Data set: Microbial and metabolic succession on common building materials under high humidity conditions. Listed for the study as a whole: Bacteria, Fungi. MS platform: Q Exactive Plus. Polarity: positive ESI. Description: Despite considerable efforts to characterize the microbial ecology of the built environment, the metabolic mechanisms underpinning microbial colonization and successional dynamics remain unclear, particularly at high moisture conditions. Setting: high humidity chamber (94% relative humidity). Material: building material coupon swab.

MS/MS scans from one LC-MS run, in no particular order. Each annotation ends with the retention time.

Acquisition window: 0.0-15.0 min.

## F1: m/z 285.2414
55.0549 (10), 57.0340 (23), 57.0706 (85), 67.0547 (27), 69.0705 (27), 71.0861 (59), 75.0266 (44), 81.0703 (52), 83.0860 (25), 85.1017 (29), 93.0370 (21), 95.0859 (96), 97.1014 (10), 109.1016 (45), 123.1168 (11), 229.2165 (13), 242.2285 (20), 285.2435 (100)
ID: The ion is C17H33O3+. Likely class: Glycerolipids. Eluted at 10.3 min.
Peaks: m/z 55.0549 C4H7+; m/z 57.0340 C3H5O+; m/z 57.0706 C4H9+; m/z 67.0547 C5H7+; m/z 69.0705 C5H9+; m/z 71.0861 C5H11+; m/z 81.0703 C6H9+; m/z 83.0860 C6H11+; m/z 85.1017 C6H13+; m/z 95.0859 C7H11+; m/z 97.1014 C7H13+; m/z 109.1016 C8H13+; m/z 123.1168 C9H15+; m/z 229.2165 C14H29O2+ loss of C3H4O; m/z 285.2435 C17H33O3+ (precursor)

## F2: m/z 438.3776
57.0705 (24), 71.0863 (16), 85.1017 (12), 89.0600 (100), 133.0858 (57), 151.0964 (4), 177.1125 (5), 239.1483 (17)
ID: C23H52NO6+; most likely C23H48O6 as [M+NH4]+. No structure assigned. Likely class: Organooxygen compounds. Eluted at 10.4 min.
Peaks: m/z 57.0705 C4H9+; m/z 71.0863 C5H11+; m/z 85.1017 C6H13+; m/z 151.0964 C6H15O4+; m/z 239.1483 C10H23O6+
Chance of each structure for C23H48O6 [M+NH4]+: 2-[2-[2-[2-(2-tridecoxyethoxy)ethoxy]ethoxy]ethoxy]ethanol, CCCCCCCCCCCCCOCCOCCOCCOCCOCCO (30%); CCCCCCCCCCCC(C)OCCOCCOCCOCCOCCO (in silico) (7%); not listed (63%)

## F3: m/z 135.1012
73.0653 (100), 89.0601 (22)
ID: The ion is C6H15O3+. Likely class: Organooxygen compounds. Eluted at 11.2 min.
Peaks: m/z 73.0653 C4H9O+ loss of C2H6O2; m/z 89.0601 C4H9O2+ loss of C2H6O

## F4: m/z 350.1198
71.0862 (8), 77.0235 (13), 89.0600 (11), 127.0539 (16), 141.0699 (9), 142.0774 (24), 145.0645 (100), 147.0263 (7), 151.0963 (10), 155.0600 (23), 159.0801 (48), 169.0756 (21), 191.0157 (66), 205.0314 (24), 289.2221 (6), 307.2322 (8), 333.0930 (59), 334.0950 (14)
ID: C21H20NO2S+; most likely C21H16O2S as [M+NH4]+. No structure assigned. Likely class: Naphthalenes. Eluted at 10.4 min.
Peaks: m/z 71.0862 C5H11+; m/z 127.0539 C10H7+; m/z 141.0699 C11H9+; m/z 142.0774 C11H10+•; m/z 145.0645 C10H9O+; m/z 147.0263 C9H7S+; m/z 159.0801 C11H11O+; m/z 191.0157 C10H7O2S+; m/z 205.0314 C11H9O2S+; m/z 333.0930 C21H17O2S+ loss of NH3
Chance of each structure for C21H16O2S [M+NH4]+: Cc1ccc(S(=O)(=O)c2cccc3ccccc23)c2ccccc12 (in silico) (8%); Cc1ccc2cc(S(=O)(=O)c3ccc4ccccc4c3)ccc2c1 (in silico) (6%); not listed (86%)

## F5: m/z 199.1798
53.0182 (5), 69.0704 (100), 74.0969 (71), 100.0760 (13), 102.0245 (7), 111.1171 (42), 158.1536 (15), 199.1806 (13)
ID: C11H23N2O+; most likely C11H22N2O as [M+H]+. No structure assigned. Likely class: Organic carbonic acids and derivatives. Eluted at 10.9 min.
Peaks: m/z 69.0704 C5H9+; m/z 74.0969 C4H12N+; m/z 100.0760 C5H10NO+ loss of C6H13N; m/z 111.1171 C8H15+ loss of C3H8N2O; m/z 158.1536 C9H20NO+ loss of C2H3N; m/z 199.1806 C11H23N2O+ (precursor)
Chance of each structure for C11H22N2O [M+H]+: 3-cyclohexyl-1,1-diethylurea, CCN(CC)C(=O)NC1CCCCC1 (21%); not listed (79%)

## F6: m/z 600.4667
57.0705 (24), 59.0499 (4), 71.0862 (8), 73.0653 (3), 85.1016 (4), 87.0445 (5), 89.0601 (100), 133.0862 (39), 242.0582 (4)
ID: C30H62O10, seen as [M+NH4]+. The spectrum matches Polidocanol, C(CO)OCCOCCOCCOCCOCCOCCOCCOCCOCCCCCCCCCCCC (MSI level 2). Chain, branch and double-bond positions are not determined. Compound class: Organic oxygen compounds > Organooxygen compounds. Eluted at 10.0 min.
Peaks: m/z 57.0705 C4H9+; m/z 71.0862 C5H11+; m/z 73.0653 C4H9O+; m/z 85.1016 C6H13+; m/z 89.0601 C4H9O2+; m/z 133.0862 C6H13O3+

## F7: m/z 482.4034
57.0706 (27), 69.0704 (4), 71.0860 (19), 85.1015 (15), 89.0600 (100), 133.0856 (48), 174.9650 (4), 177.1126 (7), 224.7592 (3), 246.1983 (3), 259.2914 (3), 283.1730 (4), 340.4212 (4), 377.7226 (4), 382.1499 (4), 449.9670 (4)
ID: C25H56NO7+; most likely C25H52O7 as [M+NH4]+. No structure assigned. Likely class: Organooxygen compounds. Eluted at 10.2 min.
Peaks: m/z 57.0706 C4H9+; m/z 71.0860 C5H11+; m/z 85.1015 C6H13+
Chance of each structure for C25H52O7 [M+NH4]+: CCCCCCCCCCCCCOCCOCCOCCOCCOCCOCCO (30%); CC(C)CCCCCCCCCCOCCOCCOCCOCCOCCOCCO (11%); not listed (59%)

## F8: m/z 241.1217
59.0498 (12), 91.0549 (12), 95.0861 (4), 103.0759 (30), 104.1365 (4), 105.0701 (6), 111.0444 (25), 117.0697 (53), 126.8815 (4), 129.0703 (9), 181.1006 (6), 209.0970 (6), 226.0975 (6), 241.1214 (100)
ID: The ion is C16H17O2+. Eluted at 10.0 min.
Peaks: m/z 59.0498 C3H7O+; m/z 91.0549 C7H7+; m/z 95.0861 C7H11+; m/z 103.0759 C5H11O2+; m/z 105.0701 C8H9+; m/z 111.0444 C6H7O2+; m/z 117.0697 C9H9+; m/z 129.0703 C10H9+; m/z 181.1006 C14H13+ loss of C2H4O2; m/z 209.0970 C15H13O+ loss of CH4O; m/z 226.0975 C15H14O2+•; m/z 241.1214 C16H17O2+ (precursor)

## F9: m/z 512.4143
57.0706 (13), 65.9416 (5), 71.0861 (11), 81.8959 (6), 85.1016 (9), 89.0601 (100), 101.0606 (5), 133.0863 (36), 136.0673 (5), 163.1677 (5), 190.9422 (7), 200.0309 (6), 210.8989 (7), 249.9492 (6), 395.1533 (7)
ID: C26H58NO8+; most likely C26H54O8 as [M+NH4]+. No structure assigned. Likely class: Organooxygen compounds. Eluted at 10.1 min.
Peaks: m/z 57.0706 C4H9+; m/z 71.0861 C5H11+; m/z 85.1016 C6H13+; m/z 89.0601 C4H9O2+; m/z 101.0606 C5H9O2+; m/z 133.0863 C6H13O3+
Chance of each structure for C26H54O8 [M+NH4]+: Dodecylheptaglycol, CCCCCCCCCCCCOCCOCCOCCOCCOCCOCCOCCO (53%); not listed (47%)

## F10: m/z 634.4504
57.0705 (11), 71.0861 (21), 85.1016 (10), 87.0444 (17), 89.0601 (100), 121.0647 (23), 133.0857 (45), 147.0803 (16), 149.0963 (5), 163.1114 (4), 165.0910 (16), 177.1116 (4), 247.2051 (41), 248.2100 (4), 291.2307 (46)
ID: [M+NH4]+, C33H60O10, CCCCCCCCCc1ccc(OCCOCCOCCOCCOCCOCCOCCOCCOCCO)cc1, Nonoxynol-9 [level 2]. Belongs to Benzenoids > Phenol ethers. Eluted at 9.8 min.
Peaks: m/z 57.0705 C4H9+ (piece *CCCC); m/z 71.0861 C5H11+ (piece *CCCCC); m/z 85.1016 C6H13+ (piece *CCCCCC); m/z 87.0444 C4H7O2+; m/z 89.0601 C4H9O2+ (piece *CCOCCO); m/z 121.0647 C8H9O+; m/z 133.0857 C6H13O3+ (piece *CCOCCOCCO); m/z 147.0803 C10H11O+; m/z 149.0963 C10H13O+; m/z 163.1114 C11H15O+; m/z 165.0910 C10H13O2+; m/z 177.1116 C8H17O4+ (piece *CCOCCOCCOCCO); m/z 247.2051 C17H27O+ (piece *CCOc1ccc(CCCCCCCCC)cc1); m/z 291.2307 C19H31O2+ (piece *CCOCCOc1ccc(CCCCCCCCC)cc1)

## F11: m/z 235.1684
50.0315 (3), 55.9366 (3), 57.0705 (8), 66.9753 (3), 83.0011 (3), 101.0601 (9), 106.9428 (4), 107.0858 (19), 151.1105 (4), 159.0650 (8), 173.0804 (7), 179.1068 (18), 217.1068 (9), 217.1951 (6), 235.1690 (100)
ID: C15H23O2+; most likely C15H22O2 as [M+H]+. No structure assigned. Likely class: Benzene and substituted derivatives. Eluted at 9.9 min.
Peaks: m/z 57.0705 C4H9+; m/z 101.0601 C5H9O2+; m/z 107.0858 C8H11+; m/z 151.1105 C10H15O+ loss of C5H8O; m/z 179.1068 C11H15O2+ loss of C4H8; m/z 235.1690 C15H23O2+ (precursor)
Chance of each structure for C15H22O2 [M+H]+: 3,5-Ditert-butyl-4-hydroxybenzaldehyde, CC(C)(C)c1cc(C=O)cc(C(C)(C)C)c1O (30%); 3,5-Di-tert-butylsalicylaldehyde, CC(C)(C)c1cc(C=O)c(O)c(C(C)(C)C)c1 (7%); not listed (63%)

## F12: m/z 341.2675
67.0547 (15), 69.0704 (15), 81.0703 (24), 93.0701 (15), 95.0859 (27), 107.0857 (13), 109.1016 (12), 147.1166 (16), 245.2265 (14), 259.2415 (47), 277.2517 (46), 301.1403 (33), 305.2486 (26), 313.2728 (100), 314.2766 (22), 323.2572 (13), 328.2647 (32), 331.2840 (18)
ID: C20H37O4+; most likely C20H36O4 as [M+H]+. No structure assigned. Eluted at 11.2 min.
Peaks: m/z 67.0547 C5H7+; m/z 69.0704 C5H9+; m/z 81.0703 C6H9+; m/z 93.0701 C7H9+; m/z 95.0859 C7H11+; m/z 107.0857 C8H11+; m/z 109.1016 C8H13+; m/z 147.1166 C11H15+; m/z 245.2265 C18H29+ loss of C2H8O4; m/z 259.2415 C19H31+ loss of CH6O4; m/z 277.2517 C19H33O+ loss of CH2O2 + H2O; m/z 305.2486 C20H33O2+ loss of 2 H2O; m/z 313.2728 C19H37O3+ loss of CO; m/z 323.2572 C20H35O3+ loss of H2O

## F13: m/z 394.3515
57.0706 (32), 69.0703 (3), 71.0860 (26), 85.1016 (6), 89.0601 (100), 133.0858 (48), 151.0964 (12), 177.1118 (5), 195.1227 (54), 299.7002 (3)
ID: C21H48NO5+; most likely C21H44O5 as [M+NH4]+. No structure assigned. Likely class: Organooxygen compounds. Eluted at 10.4 min.
Peaks: m/z 57.0706 C4H9+; m/z 71.0860 C5H11+; m/z 85.1016 C6H13+; m/z 151.0964 C6H15O4+; m/z 195.1227 C8H19O5+
Chance of each structure for C21H44O5 [M+NH4]+: 2-[2-[2-(2-tridecoxyethoxy)ethoxy]ethoxy]ethanol, CCCCCCCCCCCCCOCCOCCOCCOCCO (30%); 2-[2-[2-[2-(11-methyldodecoxy)ethoxy]ethoxy]ethoxy]ethanol, CC(C)CCCCCCCCCCOCCOCCOCCOCCO (5%); not listed (65%)

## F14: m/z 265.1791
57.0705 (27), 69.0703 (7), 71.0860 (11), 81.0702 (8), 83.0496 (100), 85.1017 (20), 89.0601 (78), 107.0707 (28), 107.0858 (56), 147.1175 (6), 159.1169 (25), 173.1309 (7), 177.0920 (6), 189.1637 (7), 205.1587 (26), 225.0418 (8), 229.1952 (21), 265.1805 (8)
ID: The ion is C16H25O3+. May be an in-source fragment. Eluted at 9.7 min.
Peaks: m/z 57.0705 C4H9+; m/z 69.0703 C5H9+; m/z 71.0860 C5H11+; m/z 81.0702 C6H9+; m/z 83.0496 C5H7O+; m/z 85.1017 C6H13+; m/z 107.0707 C4H11O3+; m/z 107.0858 C8H11+; m/z 147.1175 C11H15+; m/z 159.1169 C12H15+; m/z 177.0920 C11H13O2+ loss of C5H12O; m/z 189.1637 C14H21+ loss of C2H4O3; m/z 205.1587 C14H21O+ loss of C2H4O2; m/z 265.1805 C16H25O3+ (precursor)

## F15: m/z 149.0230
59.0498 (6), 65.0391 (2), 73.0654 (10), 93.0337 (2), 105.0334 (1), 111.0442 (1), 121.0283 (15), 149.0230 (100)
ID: The ion is C8H5O3+. Eluted at 10.2 min.
Peaks: m/z 65.0391 C5H5+ loss of C3O3; m/z 93.0337 C6H5O+ loss of C2O2; m/z 105.0334 C7H5O+ loss of CO2; m/z 121.0283 C7H5O2+ loss of CO; m/z 149.0230 C8H5O3+ (precursor)

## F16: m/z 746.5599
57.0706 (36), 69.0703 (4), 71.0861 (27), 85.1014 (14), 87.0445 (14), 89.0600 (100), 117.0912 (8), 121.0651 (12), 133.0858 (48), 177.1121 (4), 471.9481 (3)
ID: C37H80NO13+; most likely C37H76O13 as [M+NH4]+. No structure assigned. Likely class: Organooxygen compounds. Eluted at 9.8 min.
Peaks: m/z 57.0706 C4H9+; m/z 69.0703 C5H9+; m/z 71.0861 C5H11+; m/z 85.1014 C6H13+; m/z 87.0445 C4H7O2+; m/z 89.0600 C4H9O2+; m/z 117.0912 C6H13O2+; m/z 121.0651 C8H9O+; m/z 133.0858 C6H13O3+; m/z 177.1121 C8H17O4+
Chance of each structure for C37H76O13 [M+NH4]+: CCCCCCCCCCCCCOCCOCCOCCOCCOCCOCCOCCOCCOCCOCCOCCOCCO (30%); CC(C)CCCCCCCCCCOCCOCCOCCOCCOCCOCCOCCOCCOCCOCCOCCOCCO (6%); not listed (64%)

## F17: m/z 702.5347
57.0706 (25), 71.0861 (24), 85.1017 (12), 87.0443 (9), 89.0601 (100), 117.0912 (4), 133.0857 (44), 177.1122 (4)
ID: C35H76NO12+; most likely C35H72O12 as [M+NH4]+. No structure assigned. Likely class: Organooxygen compounds. Eluted at 10.0 min.
Peaks: m/z 57.0706 C4H9+; m/z 71.0861 C5H11+; m/z 85.1017 C6H13+; m/z 87.0443 C4H7O2+; m/z 89.0601 C4H9O2+; m/z 117.0912 C6H13O2+; m/z 133.0857 C6H13O3+; m/z 177.1122 C8H17O4+
Chance of each structure for C35H72O12 [M+NH4]+: CCCCCCCCCCCCCOCCOCCOCCOCCOCCOCCOCCOCCOCCOCCOCCO (30%); CC(C)CCCCCCCCCCOCCOCCOCCOCCOCCOCCOCCOCCOCCOCCOCCO (8%); not listed (62%)

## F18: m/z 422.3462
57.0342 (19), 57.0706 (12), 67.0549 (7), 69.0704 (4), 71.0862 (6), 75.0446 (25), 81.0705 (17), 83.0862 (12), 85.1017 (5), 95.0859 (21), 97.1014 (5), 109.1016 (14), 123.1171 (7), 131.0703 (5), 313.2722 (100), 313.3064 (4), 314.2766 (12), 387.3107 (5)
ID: C22H48NO6+; most likely C22H44O6 as [M+NH4]+. No structure assigned. Likely class: Glycerolipids. Eluted at 10.8 min.
Peaks: m/z 57.0342 C3H5O+; m/z 57.0706 C4H9+; m/z 67.0549 C5H7+; m/z 71.0862 C5H11+; m/z 75.0446 C3H7O2+; m/z 81.0705 C6H9+; m/z 83.0862 C6H11+; m/z 85.1017 C6H13+; m/z 95.0859 C7H11+; m/z 97.1014 C7H13+; m/z 109.1016 C8H13+; m/z 123.1171 C9H15+; m/z 131.0703 C6H11O3+; m/z 313.2722 C19H37O3+; m/z 387.3107 C22H43O5+ loss of H2O + NH3
Chance of each structure for C22H44O6 [M+NH4]+: [3-(2,3-dihydroxypropoxy)-2-hydroxypropyl] hexadecanoate, CCCCCCCCCCCCCCCC(=O)OCC(O)COCC(O)CO (42%); CC(C)CCCCCCCCCCCCC(=O)OCC(O)COCC(O)CO (5%); CCCCCCCCCCCCCCCC(=O)OC(CO)COCC(O)CO (in silico) (5%); [2-(2,3-dihydroxypropoxy)-3-hydroxypropyl] hexadecanoate, CCCCCCCCCCCCCCCC(=O)OCC(CO)OCC(O)CO (4%); not listed (44%)

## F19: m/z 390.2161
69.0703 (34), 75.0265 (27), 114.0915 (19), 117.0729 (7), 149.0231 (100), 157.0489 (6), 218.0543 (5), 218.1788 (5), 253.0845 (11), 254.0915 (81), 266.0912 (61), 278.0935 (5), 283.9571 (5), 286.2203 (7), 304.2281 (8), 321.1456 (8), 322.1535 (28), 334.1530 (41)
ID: C24H28N3O2+; most likely C24H27N3O2 as [M+H]+. No structure assigned. Likely class: Indoles and derivatives. Eluted at 9.7 min.
Peaks: m/z 69.0703 C5H9+; m/z 114.0915 C6H12NO+; m/z 253.0845 C14H11N3O2+•; m/z 254.0915 C14H12N3O2+; m/z 266.0912 C15H12N3O2+; m/z 278.0935 C16H12N3O2+; m/z 322.1535 C19H20N3O2+ loss of C5H8; m/z 334.1530 C20H20N3O2+ loss of C4H8
Chance of each structure for C24H27N3O2 [M+H]+: C=CC(C)(C)c1[nH]c2ccc(CC=C(C)C)cc2c1C=c1nc(O)c(=C)[nH]c1=O (8%); C=CC(C)(C)c1[nH]c2c(CC=C(C)C)cccc2c1C=c1nc(O)c(=C)[nH]c1=O (6%); C=CC(C)(C)c1[nH]c2cc(CC=C(C)C)ccc2c1C=c1nc(O)c(=C)nc1O (6%); not listed (80%)
